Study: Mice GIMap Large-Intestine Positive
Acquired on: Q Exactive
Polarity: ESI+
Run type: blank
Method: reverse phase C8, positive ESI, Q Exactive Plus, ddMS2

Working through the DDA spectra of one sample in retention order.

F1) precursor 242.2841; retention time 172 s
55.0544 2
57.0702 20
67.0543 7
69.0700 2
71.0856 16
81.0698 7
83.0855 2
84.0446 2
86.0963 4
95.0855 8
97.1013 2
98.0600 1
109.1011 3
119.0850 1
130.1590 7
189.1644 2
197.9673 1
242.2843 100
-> Ion formula C16H36N+; adduct and structure open. Estimated probability 0.99.
Peak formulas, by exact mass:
- 55.0544 C4H7+
- 57.0702 C4H9+
- 69.0700 C5H9+
- 71.0856 C5H11+
- 83.0855 C6H11+
- 86.0963 C5H12N+
- 97.1013 C7H13+
- 130.1590 C8H20N+
- 242.2843 precursor

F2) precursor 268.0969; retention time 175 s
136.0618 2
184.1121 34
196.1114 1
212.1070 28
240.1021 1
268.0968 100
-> Ion formula C16H14NO3+; adduct and structure open. May be an in-source fragment. Estimated probability 1.00.
Peak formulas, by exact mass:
- 184.1121 C13H14N+ (C3O3 lost)
- 212.1070 C14H14NO+ (C2O2 lost)
- 268.0968 precursor

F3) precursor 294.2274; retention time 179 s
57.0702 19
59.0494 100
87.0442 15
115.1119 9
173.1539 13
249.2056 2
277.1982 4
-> C14H32NO5+; most likely C14H28O5 as [M+NH4]+. No structure assigned. Estimated probability 0.96.
Peak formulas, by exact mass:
- 57.0702 C4H9+
- 59.0494 C3H7O+
- 87.0442 C4H7O2+
- 115.1119 C7H15O+
- 173.1539 C10H21O2+

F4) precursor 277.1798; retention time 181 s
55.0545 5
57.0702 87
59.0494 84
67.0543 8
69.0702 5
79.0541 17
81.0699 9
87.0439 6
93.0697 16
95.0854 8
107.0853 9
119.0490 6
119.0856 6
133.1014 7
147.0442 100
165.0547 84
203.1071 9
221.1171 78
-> Ion formula C17H25O3+; adduct and structure open. Estimated probability 1.00.
Peak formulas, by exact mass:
- 55.0545 C4H7+
- 57.0702 C4H9+
- 59.0494 C3H7O+
- 67.0543 C5H7+
- 69.0702 C5H9+
- 79.0541 C6H7+
- 81.0699 C6H9+
- 87.0439 C4H7O2+
- 93.0697 C7H9+
- 95.0854 C7H11+
- 107.0853 C8H11+
- 119.0490 C8H7O+
- 119.0856 C9H11+
- 133.1014 C10H13+
- 147.0442 C9H7O2+
- 165.0547 C9H9O3+
- 203.1071 C13H15O2+ (C4H10O lost)
- 221.1171 C13H17O3+ (C4H8 lost)

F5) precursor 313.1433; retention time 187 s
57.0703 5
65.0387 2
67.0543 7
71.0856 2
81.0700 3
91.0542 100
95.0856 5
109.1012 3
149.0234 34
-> Ion formula C19H21O4+; adduct and structure open. Likely class: Benzene and substituted derivatives. Estimated probability 1.00.
Peak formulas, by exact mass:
- 57.0703 C4H9+
- 67.0543 C5H7+
- 91.0542 C7H7+
- 95.0856 C7H11+
- 149.0234 C8H5O3+

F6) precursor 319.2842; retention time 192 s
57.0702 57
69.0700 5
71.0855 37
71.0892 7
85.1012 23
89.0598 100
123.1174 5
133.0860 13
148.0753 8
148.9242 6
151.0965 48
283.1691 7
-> Triethylene Glycol Monododecyl Ether, C18H38O4, [M+H]+, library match (level 2). SMILES CCCCCCCCCCCCOCCOCCOCCO Chain, branch and double-bond positions are not determined.
Peak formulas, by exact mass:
- 57.0702 C4H9+
- 71.0855 C5H11+
- 85.1012 C6H13+
- 151.0965 C6H15O4+

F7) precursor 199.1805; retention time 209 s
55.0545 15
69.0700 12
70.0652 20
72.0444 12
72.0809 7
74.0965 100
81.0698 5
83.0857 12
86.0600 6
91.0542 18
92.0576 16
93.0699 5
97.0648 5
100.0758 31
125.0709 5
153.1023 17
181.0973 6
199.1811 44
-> C11H23N2O+; most likely C11H22N2O as [M+H]+. No structure assigned. Likely class: Organic carbonic acids and derivatives. Estimated probability 0.93.
Candidates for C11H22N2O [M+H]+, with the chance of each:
- 39% 3-cyclohexyl-1,1-diethylurea, CCN(CC)C(=O)NC1CCCCC1
- 3% 3-(cyclopentylmethyl)-1,1-diethylurea, CCN(CC)C(=O)NCC1CCCC1
- 58% other
Peak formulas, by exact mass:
- 55.0545 C4H7+
- 69.0700 C5H9+
- 70.0652 C4H8N+
- 72.0444 C3H6NO+
- 72.0809 C4H10N+
- 74.0965 C4H12N+
- 81.0698 C6H9+
- 83.0857 C6H11+
- 86.0600 C4H8NO+
- 91.0542 C7H7+
- 93.0699 C7H9+
- 97.0648 C6H9O+
- 100.0758 C5H10NO+ (C6H13N lost)
- 199.1811 precursor

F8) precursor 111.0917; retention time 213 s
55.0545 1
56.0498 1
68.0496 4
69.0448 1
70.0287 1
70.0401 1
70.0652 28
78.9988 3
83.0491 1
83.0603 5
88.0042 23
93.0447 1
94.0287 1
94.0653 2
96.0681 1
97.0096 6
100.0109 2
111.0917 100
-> Ion formula C6H11N2+; adduct and structure open. Estimated probability 1.00.
Peak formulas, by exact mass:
- 55.0545 C4H7+ (C2H4N2 lost)
- 68.0496 C4H6N+ (C2H5N lost)
- 69.0448 C3H5N2+ (C3H6 lost)
- 70.0652 C4H8N+ (C2H3N lost)
- 83.0603 C4H7N2+ (C2H4 lost)
- 94.0653 C6H8N+ (NH3 lost)
- 111.0917 precursor

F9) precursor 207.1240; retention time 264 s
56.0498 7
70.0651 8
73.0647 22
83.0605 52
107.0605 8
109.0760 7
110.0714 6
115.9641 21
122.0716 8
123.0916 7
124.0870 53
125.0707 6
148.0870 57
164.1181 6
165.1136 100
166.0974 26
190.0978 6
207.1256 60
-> Level 3: C10H11N3O | [M+NH4]+ | CC1CC=NN1C(=O)c1cccnc1 or isomer The isomer Azolimine (Cn1c(O)cn(-c2ccccc2)c1=N) fits about as well. Belongs to Pyridines and derivatives.
Peak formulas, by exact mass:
- 83.0605 C4H7N2+
- 124.0870 C6H10N3+ (C4H5NO lost)
- 148.0870 C8H10N3+ (C2H5NO lost)
- 165.1136 C8H13N4+ (C2H2O lost)
- 166.0974 C8H12N3O+ (C2H3N lost)
- 207.1256 precursor

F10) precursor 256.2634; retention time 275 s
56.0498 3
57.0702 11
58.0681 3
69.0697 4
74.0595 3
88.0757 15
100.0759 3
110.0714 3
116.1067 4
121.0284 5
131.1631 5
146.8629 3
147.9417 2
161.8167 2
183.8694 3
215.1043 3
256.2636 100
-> C16H34NO+; most likely C16H33NO as [M+H]+. No structure assigned. Estimated probability 0.90.
Candidates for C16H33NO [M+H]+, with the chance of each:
- 13% Palmitamide, CCCCCCCCCCCCCCCC(N)=O
- 87% other
Peak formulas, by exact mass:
- 56.0498 C3H6N+
- 57.0702 C4H9+
- 69.0697 C5H9+
- 74.0595 C3H8NO+
- 88.0757 C4H10NO+
- 100.0759 C5H10NO+
- 116.1067 C6H14NO+
- 256.2636 precursor

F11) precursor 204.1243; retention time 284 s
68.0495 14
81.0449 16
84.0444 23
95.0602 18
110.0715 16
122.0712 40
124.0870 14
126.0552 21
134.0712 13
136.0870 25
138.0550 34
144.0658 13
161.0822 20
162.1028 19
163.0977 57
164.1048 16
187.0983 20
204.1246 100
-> Ion formula C10H14N5+; adduct and structure open. Estimated probability 1.00.
Peak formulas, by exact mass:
- 68.0495 C4H6N+
- 81.0449 C4H5N2+
- 95.0602 C5H7N2+
- 110.0715 C5H8N3+ (C5H6N2 lost)
- 122.0712 C6H8N3+ (C4H6N2 lost)
- 124.0870 C6H10N3+ (C4H4N2 lost)
- 134.0712 C7H8N3+ (C3H6N2 lost)
- 136.0870 C7H10N3+ (C3H4N2 lost)
- 161.0822 C8H9N4+ (C2H5N lost)
- 162.1028 C9H12N3+ (CH2N2 lost)
- 163.0977 C8H11N4+ (C2H3N lost)
- 164.1048 C8H12N4+•
- 187.0983 C10H11N4+ (NH3 lost)
- 204.1246 precursor

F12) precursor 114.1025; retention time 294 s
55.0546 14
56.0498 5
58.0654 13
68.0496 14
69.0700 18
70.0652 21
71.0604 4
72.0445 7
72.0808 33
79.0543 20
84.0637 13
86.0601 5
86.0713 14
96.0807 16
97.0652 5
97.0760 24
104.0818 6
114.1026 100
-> Ion formula C5H12N3+; adduct and structure open. Estimated probability 0.99.
Peak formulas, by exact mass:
- 55.0546 C4H7+ (CH5N3 lost)
- 56.0498 C3H6N+ (C2H6N2 lost)
- 58.0654 C3H8N+ (C2H4N2 lost)
- 68.0496 C4H6N+ (CH6N2 lost)
- 70.0652 C4H8N+ (CH4N2 lost)
- 71.0604 C3H7N2+ (C2H5N lost)
- 72.0808 C4H10N+ (CH2N2 lost)
- 86.0713 C3H8N3+ (C2H4 lost)
- 97.0760 C5H9N2+ (NH3 lost)
- 114.1026 precursor

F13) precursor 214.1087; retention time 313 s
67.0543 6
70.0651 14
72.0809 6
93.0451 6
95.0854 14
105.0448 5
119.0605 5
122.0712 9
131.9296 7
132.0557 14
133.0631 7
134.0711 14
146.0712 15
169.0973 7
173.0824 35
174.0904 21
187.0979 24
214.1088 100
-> Best ion formula, uncertain: C11H12N5+. Estimated probability 0.71.
Peak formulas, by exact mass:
- 67.0543 C5H7+
- 70.0651 C4H8N+
- 93.0451 C5H5N2+
- 105.0448 C6H5N2+
- 119.0605 C7H7N2+ (C4H5N3 lost)
- 122.0712 C6H8N3+ (C5H4N2 lost)
- 132.0557 C7H6N3+ (C4H6N2 lost)
- 133.0631 C7H7N3+•
- 134.0711 C7H8N3+ (C4H4N2 lost)
- 146.0712 C8H8N3+ (C3H4N2 lost)
- 173.0824 C9H9N4+ (C2H3N lost)
- 174.0904 C9H10N4+•
- 187.0979 C10H11N4+ (HCN lost)
- 214.1088 precursor

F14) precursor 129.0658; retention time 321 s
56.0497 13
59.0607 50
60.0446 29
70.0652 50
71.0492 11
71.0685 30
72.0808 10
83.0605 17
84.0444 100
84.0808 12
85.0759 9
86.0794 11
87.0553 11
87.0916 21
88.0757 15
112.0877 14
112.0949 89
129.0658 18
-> Ion formula C5H9N2O2+; adduct and structure open. Estimated probability 0.99.
Peak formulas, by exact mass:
- 56.0497 C3H6N+ (C2H3NO2 lost)
- 59.0607 C2H7N2+ (C3H2O2 lost)
- 60.0446 C2H6NO+ (C3H3NO lost)
- 70.0652 C4H8N+ (CHNO2 lost)
- 71.0492 C4H7O+ (CH2N2O lost)
- 83.0605 C4H7N2+ (CH2O2 lost)
- 84.0444 C4H6NO+ (CH3NO lost)
- 85.0759 C4H9N2+ (CO2 lost)
- 87.0553 C3H7N2O+ (C2H2O lost)
- 129.0658 precursor

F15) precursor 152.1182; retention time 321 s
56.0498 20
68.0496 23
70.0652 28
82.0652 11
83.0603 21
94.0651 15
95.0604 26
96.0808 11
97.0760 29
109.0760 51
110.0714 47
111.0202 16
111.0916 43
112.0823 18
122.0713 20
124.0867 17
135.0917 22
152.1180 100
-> Ion formula C8H14N3+; adduct and structure open. Estimated probability 0.99.
Peak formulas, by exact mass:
- 56.0498 C3H6N+ (C5H8N2 lost)
- 68.0496 C4H6N+ (C4H8N2 lost)
- 70.0652 C4H8N+ (C4H6N2 lost)
- 82.0652 C5H8N+ (C3H6N2 lost)
- 83.0603 C4H7N2+ (C4H7N lost)
- 94.0651 C6H8N+ (C2H6N2 lost)
- 95.0604 C5H7N2+ (C3H7N lost)
- 96.0808 C6H10N+ (C2H4N2 lost)
- 97.0760 C5H9N2+ (C3H5N lost)
- 109.0760 C6H9N2+ (C2H5N lost)
- 110.0714 C5H8N3+ (C3H6 lost)
- 111.0916 C6H11N2+ (C2H3N lost)
- 122.0713 C6H8N3+ (C2H6 lost)
- 124.0867 C6H10N3+ (C2H4 lost)
- 135.0917 C8H11N2+ (NH3 lost)
- 152.1180 precursor

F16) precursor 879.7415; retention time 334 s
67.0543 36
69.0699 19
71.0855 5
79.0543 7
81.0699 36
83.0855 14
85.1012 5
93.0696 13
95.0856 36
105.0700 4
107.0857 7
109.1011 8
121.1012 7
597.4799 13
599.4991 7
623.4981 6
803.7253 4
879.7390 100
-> C55H100NaO6+; most likely C55H100O6 as [M+Na]+. No structure assigned. Estimated probability 0.91.
Peak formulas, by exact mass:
- 67.0543 C5H7+
- 69.0699 C5H9+
- 71.0855 C5H11+
- 79.0543 C6H7+
- 81.0699 C6H9+
- 83.0855 C6H11+
- 85.1012 C6H13+
- 93.0696 C7H9+
- 95.0856 C7H11+
- 105.0700 C8H9+
- 107.0857 C8H11+
- 109.1011 C8H13+
- 121.1012 C9H13+
- 803.7253 C53H96NaO3+ (C2H4O3 lost)
- 879.7390 precursor

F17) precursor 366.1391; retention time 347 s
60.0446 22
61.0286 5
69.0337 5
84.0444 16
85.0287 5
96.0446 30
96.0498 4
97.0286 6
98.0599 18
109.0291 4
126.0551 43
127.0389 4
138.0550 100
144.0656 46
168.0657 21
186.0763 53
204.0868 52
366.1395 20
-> Ion formula C14H24NO10+; adduct and structure open. Likely class: Organooxygen compounds. Estimated probability 1.00.
Peak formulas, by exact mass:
- 60.0446 C2H6NO+
- 61.0286 C2H5O2+
- 69.0337 C4H5O+
- 84.0444 C4H6NO+
- 85.0287 C4H5O2+
- 96.0446 C5H6NO+
- 97.0286 C5H5O2+
- 98.0599 C5H8NO+
- 126.0551 C6H8NO2+
- 138.0550 C7H8NO2+
- 144.0656 C6H10NO3+
- 168.0657 C8H10NO3+
- 186.0763 C8H12NO4+
- 204.0868 C8H14NO5+
- 366.1395 precursor
